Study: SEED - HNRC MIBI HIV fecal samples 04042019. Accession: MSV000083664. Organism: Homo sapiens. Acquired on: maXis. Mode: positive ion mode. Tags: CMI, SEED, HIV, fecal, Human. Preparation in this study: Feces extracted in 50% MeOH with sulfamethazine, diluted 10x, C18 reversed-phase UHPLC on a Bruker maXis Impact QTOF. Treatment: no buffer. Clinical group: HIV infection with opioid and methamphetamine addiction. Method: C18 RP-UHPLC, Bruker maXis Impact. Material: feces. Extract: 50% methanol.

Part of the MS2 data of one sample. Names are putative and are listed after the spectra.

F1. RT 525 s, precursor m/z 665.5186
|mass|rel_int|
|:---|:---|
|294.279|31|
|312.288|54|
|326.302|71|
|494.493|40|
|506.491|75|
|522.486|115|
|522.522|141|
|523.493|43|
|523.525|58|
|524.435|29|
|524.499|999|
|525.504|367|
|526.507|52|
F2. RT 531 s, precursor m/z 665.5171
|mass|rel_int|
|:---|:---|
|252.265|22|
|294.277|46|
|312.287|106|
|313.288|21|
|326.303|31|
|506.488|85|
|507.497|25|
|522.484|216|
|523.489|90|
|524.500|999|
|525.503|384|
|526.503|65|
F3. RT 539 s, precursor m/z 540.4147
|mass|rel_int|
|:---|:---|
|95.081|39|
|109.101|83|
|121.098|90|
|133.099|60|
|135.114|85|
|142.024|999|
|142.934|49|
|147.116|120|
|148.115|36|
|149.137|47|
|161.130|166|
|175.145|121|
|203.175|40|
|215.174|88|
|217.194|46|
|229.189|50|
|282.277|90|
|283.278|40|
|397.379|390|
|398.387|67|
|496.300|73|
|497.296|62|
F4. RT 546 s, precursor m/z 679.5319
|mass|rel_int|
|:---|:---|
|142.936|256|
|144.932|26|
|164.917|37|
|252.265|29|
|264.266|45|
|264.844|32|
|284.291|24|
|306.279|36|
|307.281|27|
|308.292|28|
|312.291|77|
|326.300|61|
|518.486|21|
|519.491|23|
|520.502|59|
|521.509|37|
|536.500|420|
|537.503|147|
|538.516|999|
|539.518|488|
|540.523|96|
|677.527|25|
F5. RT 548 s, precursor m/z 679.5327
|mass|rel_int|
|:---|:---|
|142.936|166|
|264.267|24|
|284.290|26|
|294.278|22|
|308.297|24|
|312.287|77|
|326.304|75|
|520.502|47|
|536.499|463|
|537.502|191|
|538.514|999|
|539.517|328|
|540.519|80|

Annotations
F1 (665.5186): C35H74N2O7P+; most likely C35H73N2O7P as [M+H]+. No structure assigned. Likely class: Organic phosphoric acids and derivatives.
Assigned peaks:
312.288: C19H38NO2+
326.302: C20H40NO2+
506.491: C33H64NO2+
522.486: C33H64NO3+
522.522: C34H68NO2+
524.499: C33H66NO3+
F2 (665.5171): C35H74N2O7P+; most likely C35H73N2O7P as [M+H]+. No structure assigned.
Assigned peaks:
294.277: C19H36NO+
312.287: C19H38NO2+
506.488: C33H64NO2+
522.484: C33H64NO3+
524.500: C33H66NO3+
F3 (540.4147): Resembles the [M+H]+ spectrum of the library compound (CCC(CCC(C)C1CCC2C3CC=C4CC(OP(=O)(O)OCCN)CCC4(C)C3CCC12C)C(C)C, m/z 538.4020); the precursor differs by +H2. Likely C31H58NO4P, observed as [M+H]+. The scaffold is a hypothesis.
Assigned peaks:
109.101: C8H13+
133.099: C10H13+
147.116: C11H15+
161.130: C12H17+
175.145: C13H19+
217.194: C16H25+
397.379: C29H49+
F4 (679.5319): Lipid PE-Cer 34:0;O3 (C36H75N2O7P, [M+H]+); chains and positions are not fixed.
Assigned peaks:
264.266: C18H34N+
326.300: C20H40NO2+
520.502: C34H66NO2+
536.500: C34H66NO3+
538.516: C34H68NO3+
F5 (679.5327): Lipid PE-Cer 34:0;O3 (C36H75N2O7P, [M+H]+); chains and positions are not fixed.
Assigned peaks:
312.287: C19H38NO2+
326.304: C20H40NO2+
520.502: C34H66NO2+
536.499: C34H66NO3+
538.514: C34H68NO3+
